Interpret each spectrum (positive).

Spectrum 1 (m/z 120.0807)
120.081 100 C8H10N+ (precursor)
103.055 71 C8H7+ loss of NH3
95.050 30
54.984 13
Call: Ion formula C8H10N+; adduct and structure open. Confidence 1.00. Retention 345 s. Collision energy 53.

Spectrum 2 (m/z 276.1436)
276.144 100 C12H22NO6+ (precursor)
258.135 76 C12H20NO5+ loss of H2O
230.140 52 C11H20NO4+ loss of CH2O2
212.128 25 C11H18NO3+ loss of CH2O2 + H2O
180.914 19
98.097 25 C6H12N+
86.097 39 C5H12N+
77.946 18
76.108 20
70.065 26 C4H8N+
69.070 40 C5H9+
Call: Ion formula C12H22NO6+; adduct and structure open. Class: Carboxylic acids and derivatives. Confidence 0.98. Retention 345 s. Collision energy 53.

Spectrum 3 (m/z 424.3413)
424.343 46 C25H46NO4+ (precursor)
91.055 4 C7H7+
85.029 100 C4H5O2+
84.081 8 C5H10N+
81.070 7 C6H9+
79.055 5 C6H7+
69.070 5 C5H9+
67.055 15 C5H7+
60.081 20 C3H10N+
58.066 4 C3H8N+
57.034 11 C3H5O+
55.055 12 C4H7+
Call: Ion formula C25H46NO4+; adduct and structure open. Class: Fatty Acyls. Confidence 1.00. Retention 344 s. Collision energy 53.

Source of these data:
Organism or sample type: Rattus norvegicus
MS platform: Thermo Q Exactive Orbitrap
Study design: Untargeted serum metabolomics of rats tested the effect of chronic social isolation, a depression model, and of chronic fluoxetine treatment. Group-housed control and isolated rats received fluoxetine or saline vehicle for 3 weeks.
Sample: health: control (group housed); material: serum; treatment: fluoxetine; dose: 15 mg/kg/day; time: 3 weeks treatment
Title: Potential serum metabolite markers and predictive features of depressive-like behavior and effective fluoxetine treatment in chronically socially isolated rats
